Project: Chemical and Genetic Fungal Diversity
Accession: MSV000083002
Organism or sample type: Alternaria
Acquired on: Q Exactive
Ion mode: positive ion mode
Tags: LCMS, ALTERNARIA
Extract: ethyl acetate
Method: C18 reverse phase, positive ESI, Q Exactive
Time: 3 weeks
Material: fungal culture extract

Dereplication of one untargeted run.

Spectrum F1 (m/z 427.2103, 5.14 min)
#1 (81.0698 27) "C6H9+"
#2 (93.0697 21) "C7H9+"
#3 (95.0490 24) "C6H7O+"
#4 (95.0854 39) "C7H11+"
#5 (105.0697 18) "C8H9+"
#6 (107.0853 17) "C8H11+"
#7 (109.0647 29) "C7H9O+"
#8 (119.0853 17) "C9H11+"
#9 (121.0645 17) "C8H9O+"
#10 (123.0439 22) "C7H7O2+"
#11 (123.0802 43) "C8H11O+"
#12 (157.1009 37) "C12H13+"
#13 (167.0336 17) "C8H7O4+"
#14 (171.1167 17) "C13H15+"
#15 (173.0958 31) "C12H13O+"
#16 (209.1320 17) "C16H17+"
#17 (214.1073 31)
#18 (218.1170 24)
#19 (227.1420 27) "C16H19O+"
#20 (233.0441 18) "C12H9O5+ loss of C13H22O"
#21 (243.1377 17) "C16H19O2+ loss of C9H12O4"
#22 (267.1741 25) "C19H23O+ loss of C6H8O5"
#23 (287.1608 38)
#24 (349.1793 20) "C23H25O3+ loss of C2H6O3"
#25 (391.1901 20) "C25H27O4+ loss of 2 H2O"
#26 (409.2000 66) "C25H29O5+ loss of H2O"
#27 (409.2717 18)
#28 (427.2085 100) "C25H31O6+ precursor"
-> Ion formula C25H31O6+; adduct and structure open.

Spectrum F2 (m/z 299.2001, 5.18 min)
#1 (69.0698 9) "C5H9+"
#2 (81.0697 10) "C6H9+"
#3 (95.0854 12) "C7H11+"
#4 (107.0855 9) "C8H11+ loss of C12H16O2"
#5 (109.1010 9) "C8H13+ loss of C12H14O2"
#6 (119.0854 11) "C9H11+ loss of C11H16O2"
#7 (135.0804 9) "C9H11O+ loss of C11H16O"
#8 (157.1009 17) "C12H13+ loss of C8H14O2"
#9 (159.1165 9) "C12H15+ loss of C8H12O2"
#10 (169.1009 13) "C13H13+ loss of C7H14O2"
#11 (171.1165 52) "C13H15+ loss of C7H12O2"
#12 (183.1166 34) "C14H15+ loss of C6H12O2"
#13 (185.1322 22) "C14H17+ loss of C6H10O2"
#14 (187.1116 10) "C13H15O+ loss of C7H12O"
#15 (195.1167 9) "C15H15+ loss of C5H12O2"
#16 (197.1322 24) "C15H17+ loss of C5H10O2"
#17 (201.1271 17) "C14H17O+ loss of C6H10O"
#18 (211.1478 29) "C16H19+ loss of C4H8O2"
#19 (213.1272 33) "C15H17O+ loss of C5H10O"
#20 (213.1628 13) "C16H21+ loss of C4H6O2"
#21 (223.1476 28) "C17H19+ loss of C3H8O2"
#22 (239.1429 14) "C17H19O+ loss of C3H8O"
#23 (239.1787 13) "C18H23+ loss of C2H4O2"
#24 (241.1582 100) "C17H21O+ loss of C3H6O"
#25 (242.1620 11)
#26 (257.1895 23) "C18H25O+ loss of C2H2O"
#27 (281.1893 35) "C20H25O+ loss of H2O"
#28 (299.2018 81) "C20H27O2+ precursor"
-> Ion formula C20H27O2+; adduct and structure open.

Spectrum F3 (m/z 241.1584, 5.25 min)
#1 (69.0699 2) "C5H9+ loss of C12H12O"
#2 (107.0854 3) "C8H11+ loss of C9H10O"
#3 (119.0854 2) "C9H11+ loss of C8H10O"
#4 (143.0853 6) "C11H11+ loss of C6H10O"
#5 (154.0942 3)
#6 (156.0927 2)
#7 (157.1009 34) "C12H13+ loss of C5H8O"
#8 (158.1043 2)
#9 (171.0809 2) "C12H11O+ loss of C5H10"
#10 (171.1165 36) "C13H15+ loss of C4H6O"
#11 (172.1196 3)
#12 (181.1008 3) "C14H13+ loss of C3H8O"
#13 (183.1166 3) "C14H15+ loss of C3H6O"
#14 (185.0970 2)
#15 (185.1322 29) "C14H17+ loss of C3H4O"
#16 (186.1354 2)
#17 (193.1009 3) "C15H13+ loss of C2H8O"
#18 (195.1166 2) "C15H15+ loss of C2H6O"
#19 (197.1322 15) "C15H17+ loss of C2H4O"
#20 (198.1121 5)
#21 (199.1154 28)
#22 (200.1175 6)
#23 (208.1243 7) "C16H16+•"
#24 (212.1192 2)
#25 (213.1300 2)
#26 (213.1634 16) "C16H21+ loss of CO"
#27 (223.1480 15) "C17H19+ loss of H2O"
#28 (241.1582 100) "C17H21O+ precursor"
-> Ion formula C17H21O+; adduct and structure open. Co-elutes with F2, which gives this ion as a fragment: possibly formed in the source.

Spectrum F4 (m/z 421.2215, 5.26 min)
#1 (81.0698 17) "C6H9+"
#2 (93.0698 9) "C7H9+"
#3 (95.0854 18) "C7H11+"
#4 (107.0854 12) "C8H11+"
#5 (109.1010 10) "C8H13+"
#6 (119.0854 15) "C9H11+"
#7 (121.1010 11) "C9H13+"
#8 (123.0438 11) "C7H7O2+"
#9 (123.1167 7) "C9H15+"
#10 (133.1011 12) "C10H13+"
#11 (135.1166 7) "C10H15+"
#12 (151.0388 18) "C8H7O3+"
#13 (167.0336 16) "C8H7O4+"
#14 (169.0493 9) "C8H9O4+"
#15 (175.1479 8) "C13H19+"
#16 (189.1635 9) "C14H21+"
#17 (193.0491 10) "C10H9O4+"
#18 (195.0288 11) "C9H7O5+"
#19 (199.1482 7) "C15H19+"
#20 (207.1741 7) "C14H23O+"
#21 (217.1583 13) "C15H21O+"
#22 (235.1689 100) "C15H23O2+ loss of C8H10O5"
#23 (236.1721 10)
#24 (253.1796 26) "C15H25O3+ loss of C8H8O4"
#25 (339.1947 7) "C22H27O3+ loss of CH6O4"
#26 (357.2049 7) "C22H29O4+ loss of CH2O2 + H2O"
#27 (385.2004 21) "C23H29O5+ loss of 2 H2O"
#28 (403.2094 13)
-> C23H33O7+; most likely C23H32O7 as [M+H]+. No structure assigned.

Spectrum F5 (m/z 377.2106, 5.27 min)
#1 (109.0646 14) "C7H9O+"
#2 (157.1009 13) "C12H13+"
#3 (173.0958 19) "C12H13O+"
#4 (201.1271 15) "C14H17O+ loss of C11H12O2"
#5 (221.1323 22) "C17H17+ loss of C8H12O3"
#6 (225.1269 15) "C16H17O+ loss of C9H12O2"
#7 (239.1428 23) "C17H19O+ loss of C8H10O2"
#8 (247.1474 20) "C19H19+ loss of C6H10O3"
#9 (249.1274 17) "C18H17O+ loss of C7H12O2"
#10 (255.1375 45) "C17H19O2+ loss of C8H10O"
#11 (259.1476 25) "C20H19+ loss of C5H10O3"
#12 (261.1632 28) "C20H21+ loss of C5H8O3"
#13 (275.1430 14) "C20H19O+ loss of C5H10O2"
#14 (275.1793 15) "C21H23+ loss of C4H6O3"
#15 (279.1743 18) "C20H23O+ loss of C5H6O2"
#16 (291.1377 16) "C20H19O2+ loss of C5H10O"
#17 (298.1707 13) "C23H22+•"
#18 (303.2104 13) "C23H27+ loss of C2H2O3"
#19 (313.1942 28) "C24H25+ loss of CH2O2 + H2O"
#20 (317.1887 30) "C23H25O+ loss of C2H4O2"
#21 (319.1686 14) "C22H23O2+ loss of C3H6O"
#22 (331.2048 99) "C24H27O+ loss of CH2O2"
#23 (332.2087 15)
#24 (335.1996 21) "C23H27O2+ loss of C2H2O"
#25 (341.1880 13)
#26 (349.2150 12) "C24H29O2+ loss of CO"
#27 (359.1995 41) "C25H27O2+ loss of H2O"
#28 (377.2099 100) "C25H29O3+ precursor"
-> Ion formula C25H29O3+; adduct and structure open.

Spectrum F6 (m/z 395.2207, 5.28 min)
#1 (93.0697 56) "C7H9+"
#2 (95.0490 70) "C6H7O+"
#3 (109.0647 98) "C7H9O+"
#4 (135.0803 36) "C9H11O+"
#5 (157.1008 42) "C12H13+"
#6 (171.1165 43) "C13H15+"
#7 (173.0959 65) "C12H13O+"
#8 (183.1166 38) "C14H15+"
#9 (201.1271 46) "C14H17O+ loss of C11H14O3"
#10 (209.1321 43) "C16H17+ loss of C9H14O4"
#11 (213.1268 37) "C15H17O+ loss of C10H14O3"
#12 (221.1320 68) "C17H17+ loss of C8H14O4"
#13 (223.1478 78) "C17H19+ loss of C8H12O4"
#14 (235.1476 43) "C18H19+ loss of C7H12O4"
#15 (239.1426 40) "C17H19O+ loss of C8H12O3"
#16 (241.1583 82) "C17H21O+ loss of C8H10O3"
#17 (243.1376 74) "C16H19O2+ loss of C9H12O2"
#18 (247.1478 50) "C19H19+ loss of C6H12O4"
#19 (249.1267 43) "C18H17O+ loss of C7H14O3"
#20 (255.1375 46) "C17H19O2+ loss of C8H12O2"
#21 (263.1427 40) "C19H19O+ loss of C6H12O3"
#22 (291.1740 37) "C21H23O+ loss of C4H8O3"
#23 (307.2046 56) "C22H27O+ loss of C3H4O3"
#24 (331.2047 54) "C24H27O+ loss of CH2O2 + H2O"
#25 (335.1992 46) "C23H27O2+ loss of C2H4O2"
#26 (349.2153 56) "C24H29O2+ loss of CH2O2"
#27 (377.2098 63) "C25H29O3+ loss of H2O"
#28 (395.2213 100) "C25H31O4+ precursor"
-> Ion formula C25H31O4+; adduct and structure open.

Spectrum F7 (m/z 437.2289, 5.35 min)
#1 (69.0699 9) "C5H9+"
#2 (81.0698 5) "C6H9+"
#3 (95.0853 5) "C7H11+"
#4 (105.0697 7) "C8H9+"
#5 (109.1011 6) "C8H13+"
#6 (159.0802 6) "C11H11O+"
#7 (187.0750 4) "C12H11O2+"
#8 (267.1368 5) "C18H19O2+ loss of C7H15NaO3"
#9 (283.1690 10) "C19H23O2+ loss of C6H11NaO3"
#10 (287.1268 7) "C17H19O4+ loss of C8H15NaO"
#11 (315.1220 27) "C18H19O5+ loss of C7H15Na"
#12 (375.2285 100) "C24H32NaO2+ loss of CH2O3"
#13 (376.2326 17)
#14 (394.1971 7)
#15 (419.2145 18)
#16 (437.2280 59) "C25H34NaO5+ precursor"
-> C25H34NaO5+; most likely C25H34O5 as [M+Na]+. No structure assigned.

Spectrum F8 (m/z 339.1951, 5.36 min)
#1 (69.0699 8) "C5H9+"
#2 (81.0698 12) "C6H9+"
#3 (93.0699 8) "C7H9+"
#4 (95.0854 14) "C7H11+"
#5 (109.0647 10) "C7H9O+"
#6 (123.0802 9) "C8H11O+"
#7 (151.0753 12) "C9H11O2+ loss of C13H16O"
#8 (157.1010 10) "C12H13+ loss of C10H14O3"
#9 (171.1377 16) "C10H19O2+ loss of C12H8O"
#10 (173.0959 12) "C12H13O+ loss of C10H14O2"
#11 (183.1161 8) "C14H15+ loss of C8H12O3"
#12 (209.1322 10) "C16H17+ loss of C6H10O3"
#13 (211.1472 8) "C16H19+ loss of C6H8O3"
#14 (221.1324 12) "C17H17+ loss of C5H10O3"
#15 (223.1479 14) "C17H19+ loss of C5H8O3"
#16 (235.1479 20) "C18H19+ loss of C4H8O3"
#17 (237.1631 9) "C18H21+ loss of C4H6O3"
#18 (239.1426 13) "C17H19O+ loss of C5H8O2"
#19 (240.9666 10)
#20 (241.9691 13)
#21 (261.1636 9) "C20H21+ loss of C2H6O3"
#22 (275.1788 12) "C21H23+ loss of CH2O2 + H2O"
#23 (279.1739 29) "C20H23O+ loss of C2H4O2"
#24 (281.1538 15) "C19H21O2+ loss of C3H6O"
#25 (293.1893 29) "C21H25O+ loss of CH2O2"
#26 (303.1740 8) "C22H23O+ loss of 2 H2O"
#27 (321.1841 20) "C22H25O2+ loss of H2O"
#28 (339.1942 100) "C22H27O3+ precursor"
-> Ion formula C22H27O3+; adduct and structure open.

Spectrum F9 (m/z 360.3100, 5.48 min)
#1 (62.0602 7) "C2H8NO+"
#2 (67.0543 10) "C5H7+"
#3 (69.0699 10) "C5H9+"
#4 (74.0236 29) "C2H4NO2+"
#5 (81.0698 17) "C6H9+"
#6 (83.0853 9) "C6H11+"
#7 (93.0697 8) "C7H9+"
#8 (95.0490 6) "C6H7O+"
#9 (95.0854 20) "C7H11+"
#10 (97.1011 8) "C7H13+"
#11 (107.0854 9) "C8H11+"
#12 (109.1010 14) "C8H13+"
#13 (121.1009 11) "C9H13+"
#14 (123.0438 13) "C7H7O2+"
#15 (135.1166 9) "C10H15+"
#16 (145.1008 6) "C11H13+"
#17 (203.1428 6)
#18 (275.1426 11)
#19 (278.2836 61) "C19H36N+ loss of CH6O4"
#20 (296.2939 48) "C19H38NO+ loss of CH2O2 + H2O"
#21 (304.1774 9)
#22 (314.2684 10) "C18H36NO3+ loss of C2H6O"
#23 (315.2111 8)
#24 (324.2888 46) "C20H38NO2+ loss of 2 H2O"
#25 (325.1786 7)
#26 (342.2994 100) "C20H40NO3+ loss of H2O"
#27 (343.1889 19)
#28 (343.3026 11)
-> C20H42NO4+; most likely C20H41NO4 as [M+H]+. No structure assigned.

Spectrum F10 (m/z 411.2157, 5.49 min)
#1 (93.0697 48) "C7H9+"
#2 (95.0854 23) "C7H11+"
#3 (111.0802 13) "C7H11O+"
#4 (121.0646 53) "C8H9O+"
#5 (135.0802 18) "C9H11O+"
#6 (139.0752 23) "C8H11O2+"
#7 (149.0595 37) "C9H9O2+"
#8 (157.1009 46) "C12H13+"
#9 (167.0703 15) "C9H11O3+"
#10 (171.1164 12) "C13H15+"
#11 (173.0958 13) "C12H13O+"
#12 (183.1165 14) "C14H15+"
#13 (201.1272 14) "C14H17O+"
#14 (209.1321 30) "C16H17+"
#15 (214.1071 16)
#16 (227.1426 100) "C16H19O+ loss of C9H12O4"
#17 (228.1462 12)
#18 (243.1378 16) "C16H19O2+ loss of C9H12O3"
#19 (271.1321 58) "C17H19O3+ loss of C8H12O2"
#20 (281.1535 16) "C19H21O2+ loss of C6H10O3"
#21 (305.1886 11) "C22H25O+ loss of C3H6O4"
#22 (333.1842 14) "C23H25O2+ loss of C2H6O3"
#23 (347.2000 16) "C24H27O2+ loss of CH2O2 + H2O"
#24 (351.1952 14) "C23H27O3+ loss of C2H4O2"
#25 (365.2103 11) "C24H29O3+ loss of CH2O2"
#26 (375.1945 19) "C25H27O3+ loss of 2 H2O"
#27 (393.2054 23) "C25H29O4+ loss of H2O"
#28 (411.2149 17) "C25H31O5+ precursor"
-> Ion formula C25H31O5+; adduct and structure open.

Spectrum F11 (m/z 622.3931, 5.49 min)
#1 (74.0236 7) "C2H4NO2+"
#2 (81.0698 10) "C6H9+"
#3 (88.0392 5) "C3H6NO2+"
#4 (99.0803 9) "C6H11O+"
#5 (110.0963 7) "C7H12N+"
#6 (114.0548 7) "C5H8NO2+"
#7 (123.0438 11) "C7H7O2+"
#8 (138.0911 7) "C8H12NO+"
#9 (156.1017 86) "C8H14NO2+"
#10 (165.0543 4) "C9H9O3+"
#11 (193.0493 13) "C10H9O4+"
#12 (250.2524 12) "C17H32N+"
#13 (268.2632 8) "C17H34NO+"
#14 (296.2577 14) "C18H34NO2+"
#15 (314.2682 7) "C18H36NO3+"
#16 (348.3253 9) "C23H42NO+"
#17 (352.2837 9) "C21H38NO3+"
#18 (376.3200 6) "C24H42NO2+"
#19 (394.3307 100) "C24H44NO3+"
#20 (395.3340 12)
#21 (412.3413 54) "C24H46NO4+"
#22 (413.3446 7)
#23 (604.3832 12) "C34H54NO8+ loss of H2O"
#24 (622.3931 43) "C34H56NO9+ precursor"
-> Formula only (level 4): ion C34H56NO9+; adduct uncertain.

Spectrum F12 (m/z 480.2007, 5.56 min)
#1 (81.0698 5) "C6H9+"
#2 (160.0754 59) "C10H10NO+"
#3 (163.0386 20) "C9H7O3+"
#4 (178.0860 9) "C10H12NO2+"
#5 (181.0491 8) "C9H9O4+"
#6 (189.0179 14)
#7 (190.0860 5) "C11H12NO2+"
#8 (205.0492 7) "C11H9O4+"
#9 (207.0284 19) "C10H7O5+"
#10 (217.0491 7) "C12H9O4+"
#11 (257.1168 12) "C16H17O3+"
#12 (285.1115 8) "C17H17O4+ loss of C10H13NO3"
#13 (303.1220 100) "C17H19O5+ loss of C10H11NO2"
#14 (304.1254 11)
#15 (462.1899 7) "C27H28NO6+ loss of H2O"
-> Level 4: C27H29NO7 | [M+H]+.
